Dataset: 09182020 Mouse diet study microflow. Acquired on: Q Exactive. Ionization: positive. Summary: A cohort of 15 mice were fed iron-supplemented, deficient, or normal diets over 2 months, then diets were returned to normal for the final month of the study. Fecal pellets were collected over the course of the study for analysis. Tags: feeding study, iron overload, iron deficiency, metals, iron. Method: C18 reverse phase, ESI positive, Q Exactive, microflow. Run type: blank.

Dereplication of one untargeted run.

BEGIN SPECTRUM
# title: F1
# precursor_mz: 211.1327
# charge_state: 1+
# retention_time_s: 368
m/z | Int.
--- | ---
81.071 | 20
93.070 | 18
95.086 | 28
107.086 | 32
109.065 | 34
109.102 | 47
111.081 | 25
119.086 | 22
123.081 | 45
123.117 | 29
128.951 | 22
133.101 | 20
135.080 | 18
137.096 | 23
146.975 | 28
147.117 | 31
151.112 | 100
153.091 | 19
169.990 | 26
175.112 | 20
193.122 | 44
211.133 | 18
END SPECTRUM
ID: Ion formula C12H19O3+; adduct and structure open.
Peak formulas, by exact mass: 81.071 C6H9+ (C6H10O3 lost); 93.070 C7H9+ (C5H10O3 lost); 95.086 C7H11+ (C5H8O3 lost); 107.086 C8H11+ (C4H8O3 lost); 109.065 C7H9O+ (C5H10O2 lost); 109.102 C8H13+ (C4H6O3 lost); 111.081 C7H11O+ (C5H8O2 lost); 119.086 C9H11+ (C3H8O3 lost); 133.101 C10H13+ (C2H6O3 lost); 135.080 C9H11O+ (C3H8O2 lost); 147.117 C11H15+ (CH2O2 + H2O lost); 151.112 C10H15O+ (C2H4O2 lost); 153.091 C9H13O2+ (C3H6O lost); 175.112 C12H15O+ (2 H2O lost); 193.122 C12H17O2+ (H2O lost); 211.133 C12H19O3+ precursor

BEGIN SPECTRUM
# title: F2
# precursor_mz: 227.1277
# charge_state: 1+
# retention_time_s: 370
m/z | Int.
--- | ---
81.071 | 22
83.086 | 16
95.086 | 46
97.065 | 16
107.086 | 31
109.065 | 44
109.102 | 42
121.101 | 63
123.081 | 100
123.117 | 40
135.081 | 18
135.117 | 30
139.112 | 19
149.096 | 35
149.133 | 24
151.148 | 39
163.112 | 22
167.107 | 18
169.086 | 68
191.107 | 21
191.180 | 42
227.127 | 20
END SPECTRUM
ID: Ion C12H19O4+, likely [M+H]+ of C12H18O4; structure open.
Peak formulas, by exact mass: 81.071 C6H9+ (C6H10O4 lost); 83.086 C6H11+ (C6H8O4 lost); 95.086 C7H11+ (C5H8O4 lost); 97.065 C6H9O+ (C6H10O3 lost); 107.086 C8H11+ (C4H8O4 lost); 109.065 C7H9O+ (C5H10O3 lost); 109.102 C8H13+ (C4H6O4 lost); 135.081 C9H11O+ (C3H8O3 lost); 139.112 C9H15O+ (C3H4O3 lost); 149.096 C10H13O+ (C2H6O3 lost); 149.133 C11H17+ (CH2O4 lost); 163.112 C11H15O+ (CH2O2 + H2O lost); 167.107 C10H15O2+ (C2H4O2 lost); 169.086 C9H13O3+ (C3H6O lost); 191.107 C12H15O2+ (2 H2O lost); 227.127 C12H19O4+ precursor

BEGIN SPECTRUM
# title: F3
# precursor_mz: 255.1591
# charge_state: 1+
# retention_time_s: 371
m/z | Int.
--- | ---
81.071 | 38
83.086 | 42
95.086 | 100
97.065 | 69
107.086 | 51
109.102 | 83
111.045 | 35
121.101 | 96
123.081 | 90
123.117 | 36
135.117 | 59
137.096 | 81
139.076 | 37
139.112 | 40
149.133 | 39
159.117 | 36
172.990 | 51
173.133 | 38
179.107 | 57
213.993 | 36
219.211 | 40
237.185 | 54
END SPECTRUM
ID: Ion C14H23O4+, likely [M+H]+ of C14H22O4; structure open.
Peak formulas, by exact mass: 81.071 C6H9+ (C8H14O4 lost); 83.086 C6H11+ (C8H12O4 lost); 95.086 C7H11+ (C7H12O4 lost); 97.065 C6H9O+ (C8H14O3 lost); 107.086 C8H11+ (C6H12O4 lost); 109.102 C8H13+ (C6H10O4 lost); 111.045 C6H7O2+ (C8H16O2 lost); 139.076 C8H11O2+ (C6H12O2 lost); 139.112 C9H15O+ (C5H8O3 lost); 149.133 C11H17+ (C3H6O4 lost); 159.117 C12H15+ (C2H8O4 lost); 173.133 C13H17+ (CH6O4 lost); 179.107 C11H15O2+ (C3H8O2 lost)

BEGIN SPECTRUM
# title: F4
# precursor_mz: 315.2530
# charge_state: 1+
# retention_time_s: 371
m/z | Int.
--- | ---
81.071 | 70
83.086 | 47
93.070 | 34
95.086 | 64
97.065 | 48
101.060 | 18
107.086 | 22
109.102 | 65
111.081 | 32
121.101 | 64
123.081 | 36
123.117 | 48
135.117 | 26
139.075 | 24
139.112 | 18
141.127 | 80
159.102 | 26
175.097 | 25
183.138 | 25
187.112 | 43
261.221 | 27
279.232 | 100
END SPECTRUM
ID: Ion C18H35O4+, likely [M+H]+ of C18H34O4; structure open.
Peak formulas, by exact mass: 81.071 C6H9+; 83.086 C6H11+; 93.070 C7H9+; 95.086 C7H11+; 97.065 C6H9O+; 101.060 C5H9O2+; 107.086 C8H11+; 109.102 C8H13+; 111.081 C7H11O+; 139.075 C8H11O2+ (C10H24O2 lost); 139.112 C9H15O+ (C9H20O3 lost); 141.127 C9H17O+ (C9H18O3 lost); 159.102 C8H15O3+ (C10H20O lost); 175.097 C8H15O4+ (C10H20 lost); 183.138 C11H19O2+ (C7H16O2 lost); 261.221 C18H29O+ (3 H2O lost); 279.232 C18H31O2+ (2 H2O lost)

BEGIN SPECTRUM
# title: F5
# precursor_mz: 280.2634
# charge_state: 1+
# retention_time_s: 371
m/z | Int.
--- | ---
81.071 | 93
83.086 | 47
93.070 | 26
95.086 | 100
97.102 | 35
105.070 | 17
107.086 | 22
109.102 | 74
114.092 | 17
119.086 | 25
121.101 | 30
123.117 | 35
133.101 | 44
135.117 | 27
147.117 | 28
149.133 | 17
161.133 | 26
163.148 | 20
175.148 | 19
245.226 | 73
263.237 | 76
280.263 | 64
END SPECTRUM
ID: Ion formula C18H34NO+; adduct and structure open. Class: Fatty Acyls.
Peak formulas, by exact mass: 81.071 C6H9+ (C12H25NO lost); 83.086 C6H11+ (C12H23NO lost); 93.070 C7H9+ (C11H25NO lost); 95.086 C7H11+ (C11H23NO lost); 97.102 C7H13+ (C11H21NO lost); 105.070 C8H9+ (C10H25NO lost); 107.086 C8H11+ (C10H23NO lost); 109.102 C8H13+ (C10H21NO lost); 114.092 C6H12NO+ (C12H22 lost); 119.086 C9H11+ (C9H23NO lost); 133.101 C10H13+ (C8H21NO lost); 147.117 C11H15+ (C7H19NO lost); 149.133 C11H17+ (C7H17NO lost); 163.148 C12H19+ (C6H15NO lost); 245.226 C18H29+ (H2O + NH3 lost); 263.237 C18H31O+ (NH3 lost); 280.263 C18H34NO+ precursor

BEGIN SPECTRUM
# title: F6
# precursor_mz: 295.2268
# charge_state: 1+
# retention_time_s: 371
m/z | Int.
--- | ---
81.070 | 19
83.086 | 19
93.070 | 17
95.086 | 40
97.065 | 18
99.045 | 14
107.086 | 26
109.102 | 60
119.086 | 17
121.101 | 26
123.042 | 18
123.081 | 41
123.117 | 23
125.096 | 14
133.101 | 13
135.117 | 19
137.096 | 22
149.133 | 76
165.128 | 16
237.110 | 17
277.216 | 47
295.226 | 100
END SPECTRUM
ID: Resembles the [M+H-H2O]+ spectrum of FA 18:2 (m/z 263.2369); the precursor differs by +O2. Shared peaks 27, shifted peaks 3. That gives C18H31O3+. Treat the relationship as a lead only.
Peak formulas, by exact mass: 81.070 C6H9+; 83.086 C6H11+; 93.070 C7H9+; 95.086 C7H11+; 97.065 C6H9O+ (C12H22O2 lost); 107.086 C8H11+ (C10H20O3 lost); 109.102 C8H13+ (C10H18O3 lost); 119.086 C9H11+ (C9H20O3 lost); 133.101 C10H13+ (C8H18O3 lost); 149.133 C11H17+ (C7H14O3 lost); 277.216 C18H29O2+ (H2O lost); 295.226 C18H31O3+ precursor

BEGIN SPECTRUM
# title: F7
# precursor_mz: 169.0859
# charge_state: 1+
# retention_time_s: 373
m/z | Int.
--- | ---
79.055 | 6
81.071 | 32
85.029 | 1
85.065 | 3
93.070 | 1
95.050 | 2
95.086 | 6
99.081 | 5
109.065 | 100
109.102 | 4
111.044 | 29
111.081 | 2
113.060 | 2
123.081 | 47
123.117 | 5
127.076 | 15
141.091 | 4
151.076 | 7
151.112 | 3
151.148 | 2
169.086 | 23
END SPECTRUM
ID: Ion formula C9H13O3+; adduct and structure open.
Peak formulas, by exact mass: 79.055 C6H7+ (C3H6O3 lost); 81.071 C6H9+ (C3H4O3 lost); 95.086 C7H11+ (C2H2O3 lost); 99.081 C6H11O+ (C3H2O2 lost); 109.065 C7H9O+ (C2H4O2 lost); 111.044 C6H7O2+ (C3H6O lost); 127.076 C7H11O2+ (C2H2O lost); 151.076 C9H11O2+ (H2O lost); 169.086 C9H13O3+ precursor

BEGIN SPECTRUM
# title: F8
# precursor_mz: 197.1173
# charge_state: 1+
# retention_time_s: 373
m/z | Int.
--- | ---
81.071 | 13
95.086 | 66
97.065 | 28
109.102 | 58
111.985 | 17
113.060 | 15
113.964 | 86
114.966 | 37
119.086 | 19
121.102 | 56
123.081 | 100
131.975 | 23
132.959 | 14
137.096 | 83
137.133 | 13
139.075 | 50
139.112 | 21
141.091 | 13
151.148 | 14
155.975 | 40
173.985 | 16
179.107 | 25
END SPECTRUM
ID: Ion formula C11H17O3+; adduct and structure open.
Peak formulas, by exact mass: 81.071 C6H9+ (C5H8O3 lost); 95.086 C7H11+ (C4H6O3 lost); 97.065 C6H9O+ (C5H8O2 lost); 109.102 C8H13+ (C3H4O3 lost); 113.060 C6H9O2+ (C5H8O lost); 119.086 C9H11+ (C2H6O3 lost); 139.075 C8H11O2+ (C3H6O lost); 139.112 C9H15O+ (C2H2O2 lost); 141.091 C8H13O2+ (C3H4O lost); 179.107 C11H15O2+ (H2O lost)

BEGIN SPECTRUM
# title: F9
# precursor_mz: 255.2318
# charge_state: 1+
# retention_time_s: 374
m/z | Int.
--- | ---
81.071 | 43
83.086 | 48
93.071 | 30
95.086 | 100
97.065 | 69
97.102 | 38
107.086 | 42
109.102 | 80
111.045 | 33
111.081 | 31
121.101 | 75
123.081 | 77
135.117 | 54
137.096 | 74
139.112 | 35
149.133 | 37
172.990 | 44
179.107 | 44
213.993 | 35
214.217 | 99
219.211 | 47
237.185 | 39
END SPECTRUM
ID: Ion C16H31O2+, likely [M+H]+ of C16H30O2; structure open.
Peak formulas, by exact mass: 81.071 C6H9+ (C10H22O2 lost); 83.086 C6H11+ (C10H20O2 lost); 93.071 C7H9+ (C9H22O2 lost); 95.086 C7H11+ (C9H20O2 lost); 97.065 C6H9O+ (C10H22O lost); 97.102 C7H13+ (C9H18O2 lost); 107.086 C8H11+ (C8H20O2 lost); 109.102 C8H13+ (C8H18O2 lost); 111.081 C7H11O+ (C9H20O lost); 139.112 C9H15O+ (C7H16O lost); 219.211 C16H27+ (2 H2O lost)

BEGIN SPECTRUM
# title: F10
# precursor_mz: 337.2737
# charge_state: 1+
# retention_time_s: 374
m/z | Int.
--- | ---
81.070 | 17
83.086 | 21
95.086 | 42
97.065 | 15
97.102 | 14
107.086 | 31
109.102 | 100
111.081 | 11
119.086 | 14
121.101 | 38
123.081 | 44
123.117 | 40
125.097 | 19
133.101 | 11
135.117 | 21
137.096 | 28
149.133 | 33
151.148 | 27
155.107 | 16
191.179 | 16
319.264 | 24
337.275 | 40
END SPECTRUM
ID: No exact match. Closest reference: MG 16:1 ([M+H-H2O]+ 311.2581), shifted by +26.0157 (+C2H2). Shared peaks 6, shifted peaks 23. That gives C21H37O3+. The formula is firmer than the structure.
Peak formulas, by exact mass: 81.070 C6H9+; 83.086 C6H11+; 95.086 C7H11+; 97.065 C6H9O+; 97.102 C7H13+; 107.086 C8H11+; 109.102 C8H13+; 111.081 C7H11O+; 119.086 C9H11+; 133.101 C10H13+; 149.133 C11H17+ (C10H20O3 lost); 151.148 C11H19+ (C10H18O3 lost); 155.107 C9H15O2+ (C12H22O lost); 337.275 C21H37O3+ precursor

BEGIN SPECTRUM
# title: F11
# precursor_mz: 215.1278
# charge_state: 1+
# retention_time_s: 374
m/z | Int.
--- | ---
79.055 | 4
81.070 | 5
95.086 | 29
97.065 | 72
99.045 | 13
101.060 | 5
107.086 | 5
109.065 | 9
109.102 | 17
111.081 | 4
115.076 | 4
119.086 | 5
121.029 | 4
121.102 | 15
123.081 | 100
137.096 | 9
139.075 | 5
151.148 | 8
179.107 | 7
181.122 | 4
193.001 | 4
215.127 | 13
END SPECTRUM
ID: Ion formula C11H19O4+; adduct and structure open.
Peak formulas, by exact mass: 79.055 C6H7+ (C5H12O4 lost); 81.070 C6H9+ (C5H10O4 lost); 95.086 C7H11+ (C4H8O4 lost); 97.065 C6H9O+ (C5H10O3 lost); 99.045 C5H7O2+ (C6H12O2 lost); 101.060 C5H9O2+ (C6H10O2 lost); 107.086 C8H11+ (C3H8O4 lost); 109.065 C7H9O+ (C4H10O3 lost); 109.102 C8H13+ (C3H6O4 lost); 111.081 C7H11O+ (C4H8O3 lost); 119.086 C9H11+ (C2H8O4 lost); 139.075 C8H11O2+ (C3H8O2 lost); 179.107 C11H15O2+ (2 H2O lost); 215.127 C11H19O4+ precursor

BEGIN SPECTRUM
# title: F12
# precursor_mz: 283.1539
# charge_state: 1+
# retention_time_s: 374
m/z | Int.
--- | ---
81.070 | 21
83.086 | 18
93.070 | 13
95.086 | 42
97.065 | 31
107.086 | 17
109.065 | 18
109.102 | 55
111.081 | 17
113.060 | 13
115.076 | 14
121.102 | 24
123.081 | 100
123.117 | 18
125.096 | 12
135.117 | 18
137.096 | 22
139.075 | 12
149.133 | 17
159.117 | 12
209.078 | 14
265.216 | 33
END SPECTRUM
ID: Ion formula C15H23O5+; adduct and structure open.
Peak formulas, by exact mass: 81.070 C6H9+; 83.086 C6H11+; 93.070 C7H9+ (C8H14O5 lost); 95.086 C7H11+ (C8H12O5 lost); 97.065 C6H9O+ (C9H14O4 lost); 107.086 C8H11+ (C7H12O5 lost); 109.065 C7H9O+ (C8H14O4 lost); 109.102 C8H13+ (C7H10O5 lost); 111.081 C7H11O+ (C8H12O4 lost); 113.060 C6H9O2+ (C9H14O3 lost); 115.076 C6H11O2+ (C9H12O3 lost); 139.075 C8H11O2+ (C7H12O3 lost); 149.133 C11H17+ (C4H6O5 lost); 159.117 C12H15+ (C3H8O5 lost)

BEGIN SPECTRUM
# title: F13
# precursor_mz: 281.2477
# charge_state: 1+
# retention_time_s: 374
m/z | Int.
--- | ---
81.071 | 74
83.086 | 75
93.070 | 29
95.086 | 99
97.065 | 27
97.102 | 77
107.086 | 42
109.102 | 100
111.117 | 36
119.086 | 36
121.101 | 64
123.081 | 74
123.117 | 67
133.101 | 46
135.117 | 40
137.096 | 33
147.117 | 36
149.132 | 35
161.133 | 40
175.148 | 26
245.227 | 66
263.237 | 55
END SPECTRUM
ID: Ion formula C18H33O2+; adduct and structure open. Class: Fatty Acyls.
Peak formulas, by exact mass: 81.071 C6H9+; 83.086 C6H11+ (C12H22O2 lost); 93.070 C7H9+ (C11H24O2 lost); 95.086 C7H11+ (C11H22O2 lost); 97.065 C6H9O+ (C12H24O lost); 97.102 C7H13+ (C11H20O2 lost); 107.086 C8H11+ (C10H22O2 lost); 109.102 C8H13+ (C10H20O2 lost); 111.117 C8H15+ (C10H18O2 lost); 119.086 C9H11+ (C9H22O2 lost); 133.101 C10H13+ (C8H20O2 lost); 147.117 C11H15+ (C7H18O2 lost); 149.132 C11H17+ (C7H16O2 lost); 245.227 C18H29+ (2 H2O lost); 263.237 C18H31O+ (H2O lost)

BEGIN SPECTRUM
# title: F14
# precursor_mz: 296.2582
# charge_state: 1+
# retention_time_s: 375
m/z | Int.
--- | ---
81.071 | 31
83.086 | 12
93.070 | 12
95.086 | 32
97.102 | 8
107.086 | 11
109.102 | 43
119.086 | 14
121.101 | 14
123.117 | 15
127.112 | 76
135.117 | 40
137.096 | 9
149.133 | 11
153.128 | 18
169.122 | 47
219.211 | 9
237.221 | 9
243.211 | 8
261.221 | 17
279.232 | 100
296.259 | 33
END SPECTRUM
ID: Ion formula C18H34NO2+; adduct and structure open.
Peak formulas, by exact mass: 81.071 C6H9+; 83.086 C6H11+; 93.070 C7H9+; 95.086 C7H11+; 97.102 C7H13+ (C11H21NO2 lost); 107.086 C8H11+ (C10H23NO2 lost); 109.102 C8H13+ (C10H21NO2 lost); 119.086 C9H11+ (C9H23NO2 lost); 127.112 C8H15O+ (C10H19NO lost); 149.133 C11H17+ (C7H17NO2 lost); 153.128 C10H17O+ (C8H17NO lost); 169.122 C10H17O2+ (C8H17N lost); 219.211 C16H27+ (C2H7NO2 lost); 237.221 C16H29O+ (C2H5NO lost); 243.211 C18H27+ (2 H2O + NH3 lost); 261.221 C18H29O+ (H2O + NH3 lost); 279.232 C18H31O2+ (NH3 lost); 296.259 C18H34NO2+ precursor

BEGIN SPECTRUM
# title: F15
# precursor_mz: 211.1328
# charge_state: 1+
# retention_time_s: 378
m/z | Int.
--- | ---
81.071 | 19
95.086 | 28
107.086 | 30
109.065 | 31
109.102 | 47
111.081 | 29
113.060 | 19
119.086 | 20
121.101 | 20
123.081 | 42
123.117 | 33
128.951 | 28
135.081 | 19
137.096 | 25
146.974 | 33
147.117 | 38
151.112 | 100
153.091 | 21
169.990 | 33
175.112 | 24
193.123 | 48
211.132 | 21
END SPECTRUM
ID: Ion formula C12H19O3+; adduct and structure open.
Peak formulas, by exact mass: 81.071 C6H9+ (C6H10O3 lost); 95.086 C7H11+ (C5H8O3 lost); 107.086 C8H11+ (C4H8O3 lost); 109.065 C7H9O+ (C5H10O2 lost); 109.102 C8H13+ (C4H6O3 lost); 111.081 C7H11O+ (C5H8O2 lost); 113.060 C6H9O2+ (C6H10O lost); 119.086 C9H11+ (C3H8O3 lost); 135.081 C9H11O+ (C3H8O2 lost); 147.117 C11H15+ (CH2O2 + H2O lost); 151.112 C10H15O+ (C2H4O2 lost); 153.091 C9H13O2+ (C3H6O lost); 175.112 C12H15O+ (2 H2O lost); 193.123 C12H17O2+ (H2O lost); 211.132 C12H19O3+ precursor

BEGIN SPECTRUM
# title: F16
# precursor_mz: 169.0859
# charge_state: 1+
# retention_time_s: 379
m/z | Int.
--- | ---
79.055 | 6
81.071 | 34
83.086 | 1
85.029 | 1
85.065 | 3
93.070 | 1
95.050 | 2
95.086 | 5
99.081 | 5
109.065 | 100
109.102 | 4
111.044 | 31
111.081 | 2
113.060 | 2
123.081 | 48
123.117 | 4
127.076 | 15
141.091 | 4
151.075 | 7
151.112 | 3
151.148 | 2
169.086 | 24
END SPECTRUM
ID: Ion formula C9H13O3+; adduct and structure open.
Peak formulas, by exact mass: 79.055 C6H7+ (C3H6O3 lost); 81.071 C6H9+ (C3H4O3 lost); 95.086 C7H11+ (C2H2O3 lost); 99.081 C6H11O+ (C3H2O2 lost); 109.065 C7H9O+ (C2H4O2 lost); 111.044 C6H7O2+ (C3H6O lost); 127.076 C7H11O2+ (C2H2O lost); 141.091 C8H13O2+ (CO lost); 151.075 C9H11O2+ (H2O lost); 169.086 C9H13O3+ precursor

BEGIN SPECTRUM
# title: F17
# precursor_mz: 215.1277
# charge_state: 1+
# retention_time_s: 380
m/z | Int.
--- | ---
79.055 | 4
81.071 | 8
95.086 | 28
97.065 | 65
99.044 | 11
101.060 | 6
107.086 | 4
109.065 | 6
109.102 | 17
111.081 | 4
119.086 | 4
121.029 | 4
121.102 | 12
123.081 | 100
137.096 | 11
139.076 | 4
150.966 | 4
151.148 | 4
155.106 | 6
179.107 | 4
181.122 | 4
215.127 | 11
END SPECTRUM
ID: Ion C11H19O4+, likely [M+H]+ of C11H18O4; structure open.
Peak formulas, by exact mass: 79.055 C6H7+ (C5H12O4 lost); 81.071 C6H9+ (C5H10O4 lost); 95.086 C7H11+ (C4H8O4 lost); 97.065 C6H9O+ (C5H10O3 lost); 99.044 C5H7O2+ (C6H12O2 lost); 101.060 C5H9O2+ (C6H10O2 lost); 109.065 C7H9O+ (C4H10O3 lost); 109.102 C8H13+ (C3H6O4 lost); 155.106 C9H15O2+ (C2H4O2 lost); 179.107 C11H15O2+ (2 H2O lost); 215.127 C11H19O4+ precursor

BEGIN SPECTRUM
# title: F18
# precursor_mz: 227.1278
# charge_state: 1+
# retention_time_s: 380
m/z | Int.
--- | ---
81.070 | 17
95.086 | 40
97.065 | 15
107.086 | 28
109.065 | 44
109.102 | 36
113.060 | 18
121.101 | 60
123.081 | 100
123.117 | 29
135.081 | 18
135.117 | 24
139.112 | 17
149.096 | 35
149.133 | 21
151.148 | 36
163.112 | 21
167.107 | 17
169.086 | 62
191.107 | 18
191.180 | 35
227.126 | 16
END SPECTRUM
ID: Ion C12H19O4+, likely [M+H]+ of C12H18O4; structure open.
Peak formulas, by exact mass: 81.070 C6H9+ (C6H10O4 lost); 95.086 C7H11+ (C5H8O4 lost); 97.065 C6H9O+ (C6H10O3 lost); 107.086 C8H11+ (C4H8O4 lost); 109.065 C7H9O+ (C5H10O3 lost); 109.102 C8H13+ (C4H6O4 lost); 113.060 C6H9O2+ (C6H10O2 lost); 135.081 C9H11O+ (C3H8O3 lost); 139.112 C9H15O+ (C3H4O3 lost); 149.096 C10H13O+ (C2H6O3 lost); 149.133 C11H17+ (CH2O4 lost); 163.112 C11H15O+ (CH2O2 + H2O lost); 167.107 C10H15O2+ (C2H4O2 lost); 169.086 C9H13O3+ (C3H6O lost); 191.107 C12H15O2+ (2 H2O lost); 227.126 C12H19O4+ precursor

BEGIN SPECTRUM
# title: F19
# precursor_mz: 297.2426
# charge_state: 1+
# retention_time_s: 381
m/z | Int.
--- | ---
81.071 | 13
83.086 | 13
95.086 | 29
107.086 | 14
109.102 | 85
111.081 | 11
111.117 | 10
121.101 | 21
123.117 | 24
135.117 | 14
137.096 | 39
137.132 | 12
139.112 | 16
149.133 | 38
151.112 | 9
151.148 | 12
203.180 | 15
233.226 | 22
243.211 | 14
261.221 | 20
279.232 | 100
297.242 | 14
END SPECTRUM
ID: Ion formula C18H33O3+; adduct and structure open.
Peak formulas, by exact mass: 81.071 C6H9+; 83.086 C6H11+; 95.086 C7H11+; 107.086 C8H11+ (C10H22O3 lost); 109.102 C8H13+ (C10H20O3 lost); 111.081 C7H11O+ (C11H22O2 lost); 111.117 C8H15+ (C10H18O3 lost); 137.132 C10H17+ (C8H16O3 lost); 139.112 C9H15O+ (C9H18O2 lost); 149.133 C11H17+ (C7H16O3 lost); 151.112 C10H15O+ (C8H18O2 lost); 151.148 C11H19+ (C7H14O3 lost); 203.180 C15H23+ (C3H10O3 lost); 233.226 C17H29+ (CH2O2 + H2O lost); 243.211 C18H27+ (3 H2O lost); 261.221 C18H29O+ (2 H2O lost); 279.232 C18H31O2+ (H2O lost); 297.242 C18H33O3+ precursor

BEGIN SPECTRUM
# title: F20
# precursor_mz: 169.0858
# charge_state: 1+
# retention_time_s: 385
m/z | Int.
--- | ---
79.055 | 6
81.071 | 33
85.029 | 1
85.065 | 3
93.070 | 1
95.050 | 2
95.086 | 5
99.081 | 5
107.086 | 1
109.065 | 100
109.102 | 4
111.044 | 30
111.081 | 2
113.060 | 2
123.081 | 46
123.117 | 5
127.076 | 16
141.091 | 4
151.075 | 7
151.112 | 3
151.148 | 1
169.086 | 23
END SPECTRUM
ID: Ion formula C9H13O3+; adduct and structure open.
Peak formulas, by exact mass: 79.055 C6H7+ (C3H6O3 lost); 81.071 C6H9+ (C3H4O3 lost); 95.086 C7H11+ (C2H2O3 lost); 99.081 C6H11O+ (C3H2O2 lost); 109.065 C7H9O+ (C2H4O2 lost); 111.044 C6H7O2+ (C3H6O lost); 127.076 C7H11O2+ (C2H2O lost); 151.075 C9H11O2+ (H2O lost); 169.086 C9H13O3+ precursor

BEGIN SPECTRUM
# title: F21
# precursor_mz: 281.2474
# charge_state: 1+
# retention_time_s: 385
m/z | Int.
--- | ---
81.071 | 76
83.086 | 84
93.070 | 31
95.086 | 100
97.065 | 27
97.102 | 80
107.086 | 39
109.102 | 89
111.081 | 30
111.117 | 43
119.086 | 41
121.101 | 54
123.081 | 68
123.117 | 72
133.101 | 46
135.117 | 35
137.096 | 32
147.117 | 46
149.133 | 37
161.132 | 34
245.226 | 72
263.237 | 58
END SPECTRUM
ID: Ion formula C18H33O2+; adduct and structure open. Class: Fatty Acyls.
Peak formulas, by exact mass: 81.071 C6H9+; 83.086 C6H11+ (C12H22O2 lost); 93.070 C7H9+ (C11H24O2 lost); 95.086 C7H11+ (C11H22O2 lost); 97.065 C6H9O+ (C12H24O lost); 97.102 C7H13+ (C11H20O2 lost); 107.086 C8H11+ (C10H22O2 lost); 109.102 C8H13+ (C10H20O2 lost); 111.081 C7H11O+ (C11H22O lost); 111.117 C8H15+ (C10H18O2 lost); 119.086 C9H11+ (C9H22O2 lost); 133.101 C10H13+ (C8H20O2 lost); 147.117 C11H15+ (C7H18O2 lost); 149.133 C11H17+ (C7H16O2 lost); 245.226 C18H29+ (2 H2O lost); 263.237 C18H31O+ (H2O lost)

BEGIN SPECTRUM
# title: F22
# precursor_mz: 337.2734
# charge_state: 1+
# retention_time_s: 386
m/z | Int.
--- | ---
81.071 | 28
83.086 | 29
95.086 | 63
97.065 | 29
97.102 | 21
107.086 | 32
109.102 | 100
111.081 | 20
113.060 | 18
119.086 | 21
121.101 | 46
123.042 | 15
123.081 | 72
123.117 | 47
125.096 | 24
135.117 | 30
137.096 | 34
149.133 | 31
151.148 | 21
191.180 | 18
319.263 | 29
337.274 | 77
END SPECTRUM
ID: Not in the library, but it fragments like FA 20:3 offset by +30.0106 = +CH2O. (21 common, 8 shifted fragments) Formula C21H36O3, [M+H]+. The formula is firmer than the structure.
Peak formulas, by exact mass: 81.071 C6H9+; 83.086 C6H11+; 95.086 C7H11+; 97.065 C6H9O+; 97.102 C7H13+; 107.086 C8H11+; 109.102 C8H13+; 111.081 C7H11O+; 113.060 C6H9O2+; 119.086 C9H11+; 149.133 C11H17+ (C10H20O3 lost); 151.148 C11H19+ (C10H18O3 lost); 319.263 C21H35O2+ (H2O lost); 337.274 C21H37O3+ precursor

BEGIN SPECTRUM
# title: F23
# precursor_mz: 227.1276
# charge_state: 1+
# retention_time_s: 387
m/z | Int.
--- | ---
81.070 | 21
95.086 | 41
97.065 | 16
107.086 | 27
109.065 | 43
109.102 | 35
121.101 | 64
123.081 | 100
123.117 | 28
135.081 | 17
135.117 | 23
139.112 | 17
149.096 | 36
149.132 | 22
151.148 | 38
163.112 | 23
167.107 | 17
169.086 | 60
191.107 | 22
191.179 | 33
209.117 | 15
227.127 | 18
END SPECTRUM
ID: Ion C12H19O4+, likely [M+H]+ of C12H18O4; structure open.
Peak formulas, by exact mass: 81.070 C6H9+ (C6H10O4 lost); 95.086 C7H11+ (C5H8O4 lost); 97.065 C6H9O+ (C6H10O3 lost); 107.086 C8H11+ (C4H8O4 lost); 109.065 C7H9O+ (C5H10O3 lost); 109.102 C8H13+ (C4H6O4 lost); 135.081 C9H11O+ (C3H8O3 lost); 139.112 C9H15O+ (C3H4O3 lost); 149.096 C10H13O+ (C2H6O3 lost); 149.132 C11H17+ (CH2O4 lost); 163.112 C11H15O+ (CH2O2 + H2O lost); 167.107 C10H15O2+ (C2H4O2 lost); 169.086 C9H13O3+ (C3H6O lost); 191.107 C12H15O2+ (2 H2O lost); 209.117 C12H17O3+ (H2O lost); 227.127 C12H19O4+ precursor

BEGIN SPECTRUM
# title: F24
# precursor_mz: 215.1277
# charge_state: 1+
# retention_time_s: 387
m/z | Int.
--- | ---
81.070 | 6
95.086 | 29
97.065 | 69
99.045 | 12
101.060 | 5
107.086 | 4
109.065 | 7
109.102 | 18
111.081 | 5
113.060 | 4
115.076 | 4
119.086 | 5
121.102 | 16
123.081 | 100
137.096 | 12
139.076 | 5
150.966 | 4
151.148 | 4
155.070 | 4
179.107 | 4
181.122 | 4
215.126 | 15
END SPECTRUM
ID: Ion formula C11H19O4+; adduct and structure open.
Peak formulas, by exact mass: 81.070 C6H9+ (C5H10O4 lost); 95.086 C7H11+ (C4H8O4 lost); 97.065 C6H9O+ (C5H10O3 lost); 99.045 C5H7O2+ (C6H12O2 lost); 101.060 C5H9O2+ (C6H10O2 lost); 109.065 C7H9O+ (C4H10O3 lost); 109.102 C8H13+ (C3H6O4 lost); 111.081 C7H11O+ (C4H8O3 lost); 119.086 C9H11+ (C2H8O4 lost); 139.076 C8H11O2+ (C3H8O2 lost); 215.126 C11H19O4+ precursor

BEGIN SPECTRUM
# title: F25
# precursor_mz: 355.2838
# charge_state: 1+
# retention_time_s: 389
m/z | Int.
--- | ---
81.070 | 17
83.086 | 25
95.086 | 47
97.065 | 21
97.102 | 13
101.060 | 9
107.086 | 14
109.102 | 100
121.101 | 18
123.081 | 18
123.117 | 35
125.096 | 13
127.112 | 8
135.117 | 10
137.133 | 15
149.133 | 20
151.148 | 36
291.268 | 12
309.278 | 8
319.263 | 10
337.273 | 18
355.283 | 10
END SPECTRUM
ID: Ion C21H39O4+, likely [M+H]+ of C21H38O4; structure open.
Peak formulas, by exact mass: 81.070 C6H9+; 83.086 C6H11+; 95.086 C7H11+; 97.065 C6H9O+; 97.102 C7H13+; 101.060 C5H9O2+; 107.086 C8H11+; 109.102 C8H13+; 127.112 C8H15O+; 137.133 C10H17+; 149.133 C11H17+; 151.148 C11H19+; 319.263 C21H35O2+ (2 H2O lost); 355.283 C21H39O4+ precursor
